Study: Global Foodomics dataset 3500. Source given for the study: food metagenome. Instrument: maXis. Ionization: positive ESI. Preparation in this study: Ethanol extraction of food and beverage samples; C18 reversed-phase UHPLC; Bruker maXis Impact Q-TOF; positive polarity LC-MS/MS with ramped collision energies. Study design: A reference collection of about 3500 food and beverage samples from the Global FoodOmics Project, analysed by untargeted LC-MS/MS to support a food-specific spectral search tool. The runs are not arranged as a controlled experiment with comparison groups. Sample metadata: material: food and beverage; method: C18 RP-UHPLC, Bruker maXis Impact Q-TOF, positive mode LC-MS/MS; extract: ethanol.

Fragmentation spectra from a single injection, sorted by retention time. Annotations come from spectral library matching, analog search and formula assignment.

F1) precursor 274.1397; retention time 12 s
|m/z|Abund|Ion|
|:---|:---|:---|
|95.0596|53|C5H7N2+|
|112.0876|18|C5H10N3+|
|122.0687|6||
|126.0544|7|C6H8NO2+|
|154.0964|14||
|156.0659|6|C7H10NO3+|
|190.0972|61|C10H12N3O+|
|191.0999|10||
|194.0938|12||
|202.0995|10||
|220.1069|15|C11H14N3O2+|
|238.1181|100|C11H16N3O3+|
|239.1195|10||
|274.1416|6|precursor|
Call: Likely formula C11H19N3O5 ([M+H]+, ion C11H20N3O5+).
Structure candidates for C11H19N3O5 [M+H]+, most likely first: O=CC(NCCc1c[nH]cn1)C(O)C(O)C(O)CO (in silico) (0.08) | O=C(CNCCc1cnc[nH]1)C(O)C(O)C(O)CO (in silico) (0.05) | something else (0.87)

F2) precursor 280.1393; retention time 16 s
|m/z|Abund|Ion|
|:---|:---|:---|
|84.0815|7|C5H10N+|
|114.0906|11|C6H12NO+|
|130.0862|11|C6H12NO2+|
|143.0572|7||
|150.0912|41|C9H12NO+|
|154.0860|14|C8H12NO2+|
|161.0681|10||
|162.0502|6||
|196.0967|34|C10H14NO3+|
|198.1126|28|C10H16NO3+|
|216.1229|100|C10H18NO4+|
|217.1281|8||
|244.1180|36|C11H18NO5+|
|262.1283|26|C11H20NO6+|
Call: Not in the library, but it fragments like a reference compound (CC(C)(C)C(N)C(=O)OCC(=O)C(O)C(O)C(O)CO) offset by -14.0157 = -CH2. 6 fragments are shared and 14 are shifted. Ion C11H22NO7+, neutral C11H21NO7. The scaffold is a hypothesis.

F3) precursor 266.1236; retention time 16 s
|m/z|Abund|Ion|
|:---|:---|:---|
|87.0445|13|C4H7O2+|
|96.0449|8|C5H6NO+|
|97.0287|9|C5H5O2+|
|98.0593|28|C5H8NO+|
|116.0701|15|C5H10NO2+|
|126.0550|7|C6H8NO2+|
|128.0703|30|C6H10NO2+|
|164.0703|14|C9H10NO2+|
|182.0807|43|C9H12NO3+|
|194.0815|16|C10H12NO3+|
|212.0929|10|C10H14NO4+|
|230.1020|46|C10H16NO5+|
|248.1130|100|C10H18NO6+|
|249.1176|9||
Call: Level 3: related to the [M+H]+ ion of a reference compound, O=CC(NCC(O)C(O)CO)C(O)C(O)C(O)CO, with -H2O (-18.0106 Da). (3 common, 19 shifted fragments) Ion formula C10H20NO7+. The link is tentative.

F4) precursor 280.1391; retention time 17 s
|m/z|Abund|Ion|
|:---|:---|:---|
|84.0804|10|C5H10N+|
|114.0910|12|C6H12NO+|
|130.0870|10|C6H12NO2+|
|143.0577|7||
|150.0914|44|C9H12NO+|
|154.0858|10|C8H12NO2+|
|161.0687|13||
|196.0964|35|C10H14NO3+|
|198.1122|25|C10H16NO3+|
|216.1229|100|C10H18NO4+|
|217.1254|8||
|234.1320|7||
|244.1173|35|C11H18NO5+|
|262.1301|28||
Call: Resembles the [M+H]+ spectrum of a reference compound (CC(C)(C)C(N)C(=O)OCC(=O)C(O)C(O)C(O)CO, m/z 294.1547); the precursor differs by -CH2. (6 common, 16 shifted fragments) Formula C11H21NO7, [M+H]+. The formula is firmer than the structure.

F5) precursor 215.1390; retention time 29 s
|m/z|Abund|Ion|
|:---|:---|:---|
|70.0654|24|C4H8N+ pyrrolinium (proline/pyrrolidine immonium)|
|72.0815|55|C4H10N+ valine immonium|
|116.0704|100|C5H10NO2+ from *N1CCCC1C(=O)O|
|117.0735|5||
Call: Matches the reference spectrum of Valylproline. Formula C10H18N2O3, ion [M+H]+, structure CC(C)C(N)C(=O)N1CCCC1C(=O)O. Compound class: Organic acids and derivatives / Carboxylic acids and derivatives.

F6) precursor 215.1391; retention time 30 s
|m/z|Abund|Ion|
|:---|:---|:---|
|70.0654|24|C4H8N+ pyrrolinium (proline/pyrrolidine immonium)|
|72.0810|48|C4H10N+ valine immonium|
|73.0860|3||
|116.0375|2||
|116.0703|100|C5H10NO2+ from *N1CCCC1C(=O)O|
|117.0743|6||
Call: Valylproline, C10H18N2O3, [M+H]+, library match (level 2). SMILES C1CC(C(=O)O)N(C(=O)C(N)C(C)C)C1. Compound class: Carboxylic acids and derivatives.

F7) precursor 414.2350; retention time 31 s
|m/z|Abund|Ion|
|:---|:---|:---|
|70.0662|12||
|72.0799|3||
|110.0734|2||
|130.0495|16|C5H8NO3+|
|142.0866|3||
|143.1182|18|C7H15N2O+|
|147.0764|59|C5H11N2O3+|
|148.0782|4||
|187.1069|10|C8H15N2O3+|
|203.1021|26|C8H15N2O4+|
|227.1017|12|C10H15N2O4+|
|228.1034|2||
|244.1291|100|C10H18N3O4+|
|245.1331|14||
Call: Likely formula C18H31N5O6 ([M+H]+, ion C18H32N5O6+). Likely class: Polypeptides.
Structure candidates for C18H31N5O6 [M+H]+, most likely first: CC(C)CC(NC(=O)CN)C(=O)N1CCCC1C(=O)NC(CCC(N)=O)C(=O)O (in silico) (0.06) | CCC(C)C(NC(=O)CN)C(=O)N1CCCC1C(=O)NC(CCC(N)=O)C(=O)O (in silico) (0.05) | something else (0.89)

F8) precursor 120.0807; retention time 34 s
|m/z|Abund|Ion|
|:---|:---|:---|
|77.0388|18|C6H5+|
|80.0498|3||
|91.0541|36|C7H7+|
|92.0510|3||
|93.0698|3||
|95.0486|25||
|96.0544|5||
|102.0461|7||
|103.0544|100|C8H7+|
|104.0578|11||
|105.0451|83||
|106.0466|8||
|118.0651|8||
|120.0813|21|precursor|
Call: Composition C8H10N+; not identified further.

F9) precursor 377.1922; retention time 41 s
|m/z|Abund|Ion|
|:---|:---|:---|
|110.0725|6||
|116.0689|11||
|150.0903|17|C9H12NO+|
|198.1124|29|C10H16NO3+|
|199.1160|6||
|216.1235|100|C10H18NO4+|
|217.1273|9||
|234.1330|8|C10H20NO5+|
|242.1036|8|C11H16NO5+|
|293.1483|36|C15H21N2O4+|
|294.1532|6||
|297.1451|8|C14H21N2O5+|
|341.1707|33|C16H25N2O6+|
|342.1721|7||
Call: Likely formula C16H28N2O8 ([M+H]+, ion C16H29N2O8+). Likely class: Carboxylic acids and derivatives.
Structure candidates for C16H28N2O8 [M+H]+, most likely first: CC(C)C(NCC(=O)C(O)C(O)C(O)CO)C(=O)N1CCCC1C(=O)O (in silico) (0.14) | something else (0.86)

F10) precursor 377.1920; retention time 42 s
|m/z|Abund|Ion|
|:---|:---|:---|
|110.0714|6||
|116.0703|8|C5H10NO2+|
|150.0927|22||
|198.1127|28|C10H16NO3+|
|215.1403|8|C10H19N2O3+|
|216.1227|100|C10H18NO4+|
|217.1256|11||
|234.1355|7||
|242.1022|11|C11H16NO5+|
|293.1488|40|C15H21N2O4+|
|294.1518|8||
|297.1422|7||
|341.1704|56|C16H25N2O6+|
|342.1766|10||
Call: Likely formula C16H28N2O8 ([M+H]+, ion C16H29N2O8+). Likely class: Carboxylic acids and derivatives.
Structure candidates for C16H28N2O8 [M+H]+, most likely first: CC(C)C(NCC(=O)C(O)C(O)C(O)CO)C(=O)N1CCCC1C(=O)O (in silico) (0.14) | something else (0.86)

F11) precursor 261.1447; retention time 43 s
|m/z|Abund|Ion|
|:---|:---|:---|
|84.0446|100|C4H6NO+|
|85.0290|2||
|85.0479|4||
|86.0967|59|C5H12N+|
|87.1002|3||
|102.0549|35|C4H8NO2+|
|129.0660|3||
|132.1012|54|C6H14NO2+|
|133.1060|3||
|141.0654|3||
|152.1072|4|C9H14NO+|
|197.1289|40|C10H17N2O2+|
|198.1309|3||
|243.1334|9|C11H19N2O4+|
Call: Likely formula C11H20N2O5 ([M+H]+, ion C11H21N2O5+). Likely class: Carboxylic acids and derivatives.
Structure candidates for C11H20N2O5 [M+H]+, most likely first: Glu-Leu, CC(C)CC(NC(=O)C(N)CCC(=O)O)C(=O)O (0.50) | glutamylisoleucine, CCC(C)C(NC(=O)C(N)CCC(=O)O)C(=O)O (0.04) | something else (0.46)

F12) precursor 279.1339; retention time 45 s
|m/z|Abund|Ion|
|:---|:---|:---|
|70.0657|2|C4H8N+ pyrrolinium (proline/pyrrolidine immonium)|
|91.0546|14|C7H7+ benzyl/tropylium|
|116.0704|25|C5H10NO2+ from *N1CCCC1C(=O)O|
|119.0486|18|C8H7O+|
|136.0754|100|C8H10NO+ tyrosine immonium|
|137.0796|6||
|147.0462|2||
Call: Putatively tyrosyl-proline (C14H18N2O4, [M+H]+): NC(Cc1ccc(O)cc1)C(=O)N1CCCC1C(=O)O. Compound class: Organic acids and derivatives > Carboxylic acids and derivatives.

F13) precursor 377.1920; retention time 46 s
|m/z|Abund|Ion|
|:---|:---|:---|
|116.0704|7|C5H10NO2+|
|150.0903|13|C9H12NO+|
|180.1028|5|C10H14NO2+|
|198.1122|26|C10H16NO3+|
|215.1401|6|C10H19N2O3+|
|216.1232|100|C10H18NO4+|
|217.1266|10||
|234.1346|8|C10H20NO5+|
|242.1029|9|C11H16NO5+|
|293.1488|33|C15H21N2O4+|
|294.1549|5||
|341.1709|42|C16H25N2O6+|
|342.1743|6||
|359.1835|5||
Call: Likely formula C16H28N2O8 ([M+H]+, ion C16H29N2O8+). Likely class: Carboxylic acids and derivatives.
Structure candidates for C16H28N2O8 [M+H]+, most likely first: CC(C)C(NCC(=O)C(O)C(O)C(O)CO)C(=O)N1CCCC1C(=O)O (in silico) (0.14) | something else (0.86)

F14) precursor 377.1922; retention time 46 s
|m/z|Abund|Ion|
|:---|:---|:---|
|114.0916|5|C6H12NO+|
|116.0697|10|C5H10NO2+|
|150.0915|16|C9H12NO+|
|180.1023|7|C10H14NO2+|
|198.1123|30|C10H16NO3+|
|199.1184|6||
|216.1232|100|C10H18NO4+|
|217.1272|11||
|234.1333|8|C10H20NO5+|
|242.1025|7|C11H16NO5+|
|293.1503|38|C15H21N2O4+|
|294.1529|5||
|341.1718|43|C16H25N2O6+|
|342.1748|6||
Call: Likely formula C16H28N2O8 ([M+H]+, ion C16H29N2O8+). Likely class: Carboxylic acids and derivatives.
Structure candidates for C16H28N2O8 [M+H]+, most likely first: CC(C)C(NCC(=O)C(O)C(O)C(O)CO)C(=O)N1CCCC1C(=O)O (in silico) (0.14) | something else (0.86)

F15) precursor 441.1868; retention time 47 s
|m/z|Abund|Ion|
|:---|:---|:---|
|114.0542|18|C5H8NO2+|
|116.0699|13|C5H10NO2+|
|136.0753|28|C8H10NO+|
|156.0658|16|C7H10NO3+|
|214.0827|14|C10H14O5+•|
|262.1072|19|C14H16NO4+|
|279.1341|12|C14H19N2O4+|
|280.1190|100|C14H18NO5+|
|281.1217|24||
|298.1302|17|C14H20NO6+|
|357.1447|77|C19H21N2O5+|
|358.1456|17||
|405.1651|100|C20H25N2O7+|
|406.1662|22||
Call: Likely formula C20H28N2O9 ([M+H]+, ion C20H29N2O9+). Likely class: Carboxylic acids and derivatives.
Structure candidates for C20H28N2O9 [M+H]+, most likely first: O=C(CNC(Cc1ccc(O)cc1)C(=O)N1CCCC1C(=O)O)C(O)C(O)C(O)CO (in silico) (0.07) | O=C(O)C1CCCN1C(=O)C(Cc1ccc(O)cc1)NCC1(O)OC(CO)C(O)C1O (in silico) (0.06) | something else (0.87)

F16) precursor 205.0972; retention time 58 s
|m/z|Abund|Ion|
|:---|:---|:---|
|91.0545|8|C7H7+|
|115.0540|12|C9H7+|
|117.0571|14|C8H7N+•|
|118.0652|92|C8H8N+ from *c1c[nH]c2ccccc12|
|130.0643|14|C9H8N+ indolylmethyl (quinolinium)|
|132.0807|34|C9H10N+ from *Cc1c[nH]c2ccccc12|
|142.0654|24|C10H8N+|
|143.0724|46|C10H9N+•|
|144.0803|48|C10H10N+|
|146.0598|100|C9H8NO+|
|147.0624|8||
|159.0917|17|C10H11N2+ tryptophan immonium|
|170.0602|18|C11H8NO+|
|188.0707|14|C11H10NO2+|
Call: [M+H]+, C11H12N2O2, NC(Cc1c[nH]c2ccccc12)C(=O)O, Tryptophan [level 2] Stereochemistry is not determined. (Organoheterocyclic compounds / Indoles and derivatives)

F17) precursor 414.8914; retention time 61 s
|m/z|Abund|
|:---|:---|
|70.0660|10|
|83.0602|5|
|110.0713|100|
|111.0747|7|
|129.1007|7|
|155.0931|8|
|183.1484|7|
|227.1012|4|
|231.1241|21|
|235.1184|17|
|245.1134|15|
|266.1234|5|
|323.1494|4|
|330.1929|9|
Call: No annotation.

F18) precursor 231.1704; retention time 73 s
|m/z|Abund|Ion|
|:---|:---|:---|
|70.0660|5|C4H8N+|
|72.0813|100|C4H10N+|
|73.0856|3||
|86.0968|21|C5H12N+|
|116.0716|16||
|132.1004|14||
Call: Likely formula C11H22N2O3 ([M+H]+, ion C11H23N2O3+). Likely class: Carboxylic acids and derivatives.
Structure candidates for C11H22N2O3 [M+H]+, most likely first: Valylleucine, CC(C)CC(NC(=O)C(N)C(C)C)C(=O)O (0.08) | ValylIsoleucine, CCC(C)C(NC(=O)C(N)C(C)C)C(=O)O (0.05) | something else (0.87)

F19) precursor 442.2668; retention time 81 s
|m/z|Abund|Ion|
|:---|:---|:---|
|70.0654|10|C4H8N+|
|72.0828|4||
|133.0607|13|C4H9N2O3+|
|185.1637|17||
|213.0870|21|C9H13N2O4+|
|213.1562|5||
|230.1131|100|C9H16N3O4+|
|231.1179|19||
|343.1921|5||
Call: Likely formula C20H35N5O6 ([M+H]+, ion C20H36N5O6+).
Structure candidates for C20H35N5O6 [M+H]+, most likely first: CCC(C)C(N)C(=O)NC(C(=O)N1CCCC1C(=O)NC(CC(N)=O)C(=O)O)C(C)C (in silico) (0.10) | CC(C)CC(N)C(=O)NC(C(=O)N1CCCC1C(=O)NC(CC(N)=O)C(=O)O)C(C)C (in silico) (0.07) | something else (0.83)

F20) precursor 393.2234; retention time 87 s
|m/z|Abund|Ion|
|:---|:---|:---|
|150.0912|70|C9H12NO+|
|154.0862|13|C8H12NO2+|
|182.1176|14|C10H16NO2+|
|198.1127|54|C10H16NO3+|
|210.1127|17|C11H16NO3+|
|212.1289|11|C11H18NO3+|
|216.1229|89|C10H18NO4+|
|217.1266|14||
|230.1387|15|C11H20NO4+|
|258.1328|13|C12H20NO5+|
|309.1812|100|C16H25N2O4+|
|310.1843|21||
|339.1918|18|C17H27N2O5+|
|357.2018|38|C17H29N2O6+|
Call: Likely formula C17H32N2O8 ([M+H]+, ion C17H33N2O8+). Likely class: Carboxylic acids and derivatives.

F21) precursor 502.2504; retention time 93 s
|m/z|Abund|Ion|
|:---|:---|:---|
|70.0655|5|C4H8N+|
|86.0974|3||
|143.1178|27|C7H15N2O+|
|144.1222|3||
|157.0979|10|C7H13N2O2+|
|171.1122|16|C8H15N2O2+|
|185.0915|10|C8H13N2O3+|
|245.1131|100|C10H17N2O5+|
|246.1166|15||
|258.1460|3||
|314.1324|4||
|332.1447|16|C13H22N3O7+|
|333.1487|4||
|484.2367|3||
Call: Likely formula C21H35N5O9 ([M+H]+, ion C21H36N5O9+). Likely class: Polypeptides.

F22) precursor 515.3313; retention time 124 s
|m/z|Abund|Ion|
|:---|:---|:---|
|155.1175|5|C8H15N2O+|
|158.0928|5|C6H12N3O2+|
|175.1182|17|C6H15N4O2+|
|176.1220|5||
|183.1125|6|C9H15N2O2+|
|200.1376|41||
|201.1409|5||
|228.1347|17|C10H18N3O3+|
|271.1758|11|C12H23N4O3+|
|288.2064|4|C17H26N3O+|
|384.2613|5|C18H34N5O4+|
|481.2803|4||
|498.3035|11|C22H40N7O6+|
|515.3312|100|precursor|
Call: Likely formula C22H42N8O6 ([M+H]+, ion C22H43N8O6+). Likely class: Polypeptides.

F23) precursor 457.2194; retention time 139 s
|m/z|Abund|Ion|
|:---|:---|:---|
|136.0762|44|C8H10NO+|
|187.0749|11|C12H11O2+|
|210.1102|17||
|212.1278|9|C11H18NO3+|
|214.0847|18|C10H14O5+•|
|244.0985|13|C17H12N2+•|
|258.1317|10||
|280.1185|39|C14H18NO5+|
|297.1485|9|C19H21O3+|
|373.1767|100|C20H25N2O5+|
|374.1768|17||
|403.1846|21|C21H27N2O6+|
|421.1973|37|C21H29N2O7+|
|422.2013|12||
Call: Likely formula C21H32N2O9 ([M+H]+, ion C21H33N2O9+). Likely class: Carboxylic acids and derivatives.

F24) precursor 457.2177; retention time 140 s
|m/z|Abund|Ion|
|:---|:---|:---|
|136.0744|29||
|187.0752|13|C12H11O2+|
|210.1133|19|C11H16NO3+|
|214.0844|21|C10H14O5+•|
|218.0801|9|C12H12NO3+|
|262.1069|15|C14H16NO4+|
|280.1188|45|C14H18NO5+|
|295.1625|9||
|327.1715|9|C19H23N2O3+|
|373.1755|100|C20H25N2O5+|
|374.1831|19||
|403.1841|10||
|421.1959|32|C21H29N2O7+|
|422.2007|22||
Call: Likely formula C21H32N2O9 ([M+H]+, ion C21H33N2O9+). Likely class: Carboxylic acids and derivatives.

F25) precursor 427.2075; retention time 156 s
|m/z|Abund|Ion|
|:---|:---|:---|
|116.0707|22|C5H10NO2+|
|120.0804|24|C8H10N+|
|150.0912|35|C9H12NO+|
|198.0905|26|C13H12NO+|
|198.1092|35||
|216.1232|36|C10H18NO4+|
|246.1140|34|C17H14N2+•|
|264.1246|100|C17H16N2O+•|
|265.1266|18||
|341.1487|82|C19H21N2O4+|
|343.1682|49||
|389.1710|57||
|390.1723|22||
|391.1876|40|C20H27N2O6+|
Call: Likely formula C20H30N2O8 ([M+H]+, ion C20H31N2O8+). Likely class: Carboxylic acids and derivatives.
Structure candidates for C20H30N2O8 [M+H]+, most likely first: CC(C)C(NC(=O)C(Cc1ccccc1)NCC(=O)C(O)C(O)C(O)CO)C(=O)O (in silico) (0.11) | something else (0.89)

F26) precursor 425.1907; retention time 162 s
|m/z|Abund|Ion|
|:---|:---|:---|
|162.0907|16|C10H12NO+|
|198.0904|14|C13H12NO+|
|198.1135|14|C10H16NO3+|
|216.1220|18|C10H18NO4+|
|228.1025|14|C14H14NO2+|
|246.1097|32||
|264.1229|100|C14H18NO4+|
|265.1271|20||
|341.1493|77|C19H21N2O4+|
|342.1548|16||
|343.1643|14|C19H23N2O4+|
|389.1699|71|C20H25N2O6+|
|390.1780|17|C20H26N2O6+•|
|391.1850|24||
Call: Likely formula C20H28N2O8 ([M+H]+, ion C20H29N2O8+). Likely class: Carboxylic acids and derivatives.
Structure candidates for C20H28N2O8 [M+H]+, most likely first: O=C(CNC(Cc1ccccc1)C(=O)N1CCCC1C(=O)O)C(O)C(O)C(O)CO (in silico) (0.19) | O=C(O)C1CCCN1C(=O)C(Cc1ccccc1)NCC1(O)OC(CO)C(O)C1O (in silico) (0.04) | something else (0.77)

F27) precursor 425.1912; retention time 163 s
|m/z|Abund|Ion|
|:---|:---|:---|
|120.0796|17||
|132.0792|19||
|162.0891|15||
|198.0895|25|C10H14O4+•|
|202.0841|15||
|228.1008|15|C14H14NO2+|
|246.1105|29||
|264.1216|100|C14H18NO4+|
|265.1247|20||
|282.1337|15|C14H20NO5+|
|341.1474|74||
|342.1525|26||
|389.1697|93|C20H25N2O6+|
|390.1726|24||
Call: Likely formula C20H28N2O8 ([M+H]+, ion C20H29N2O8+). Likely class: Carboxylic acids and derivatives.
Structure candidates for C20H28N2O8 [M+H]+, most likely first: O=C(CNC(Cc1ccccc1)C(=O)N1CCCC1C(=O)O)C(O)C(O)C(O)CO (in silico) (0.19) | O=C(O)C1CCCN1C(=O)C(Cc1ccccc1)NCC1(O)OC(CO)C(O)C1O (in silico) (0.04) | something else (0.77)

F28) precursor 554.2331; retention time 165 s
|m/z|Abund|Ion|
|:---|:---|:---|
|198.0890|19||
|228.1027|17||
|245.1115|58|C8H15N5O4+•|
|246.1129|22||
|264.1219|100||
|282.1326|19|C7H17FN7O4+|
|295.1420|20||
|343.1620|21||
|470.1914|73||
|471.1917|33|C26H24FN6O2+|
|500.2017|19|C27H24F2N7O+|
|518.2136|75|C27H26F2N7O2+|
|519.2159|29||
|536.2191|16|C27H28F2N7O3+|
Call: Formula only (level 4): C27H29F2N7O4, [M+H]+.

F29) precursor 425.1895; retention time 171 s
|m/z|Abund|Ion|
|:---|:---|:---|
|116.0698|21|C5H10NO2+|
|120.0784|21||
|130.0653|8|C9H8N+|
|198.0885|33|C10H14O4+•|
|228.1017|11|C14H14NO2+|
|246.1098|25||
|263.1371|12||
|264.1213|100|C14H18NO4+|
|265.1261|18||
|341.1479|77|C19H21N2O4+|
|342.1514|12||
|389.1679|74||
|390.1718|19||
|407.1771|8||
Call: Likely formula C20H28N2O8 ([M+H]+, ion C20H29N2O8+). Likely class: Carboxylic acids and derivatives.
Structure candidates for C20H28N2O8 [M+H]+, most likely first: O=C(CNC(Cc1ccccc1)C(=O)N1CCCC1C(=O)O)C(O)C(O)C(O)CO (in silico) (0.13) | O=C(O)C1CCCN1C(=O)C(Cc1ccccc1)NCC1(O)OC(CO)C(O)C1O (in silico) (0.04) | something else (0.83)

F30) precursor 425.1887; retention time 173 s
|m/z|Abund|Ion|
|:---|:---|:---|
|116.0706|15|C5H10NO2+|
|120.0802|17|C8H10N+|
|132.0796|14||
|162.0905|10|C10H12NO+|
|198.0900|22|C13H12NO+|
|228.1020|10|C14H14NO2+|
|246.1108|20||
|264.1215|100|C14H18NO4+|
|265.1253|17||
|341.1461|68|C16H23NO7+•|
|342.1505|17||
|389.1674|62||
|390.1733|15||
|407.1796|9|C20H27N2O7+|
Call: Likely formula C20H28N2O8 ([M+H]+, ion C20H29N2O8+). Likely class: Carboxylic acids and derivatives.
Structure candidates for C20H28N2O8 [M+H]+, most likely first: O=C(CNC(Cc1ccccc1)C(=O)N1CCCC1C(=O)O)C(O)C(O)C(O)CO (in silico) (0.19) | O=C(O)C1CCCN1C(=O)C(Cc1ccccc1)NCC1(O)OC(CO)C(O)C1O (in silico) (0.04) | something else (0.77)
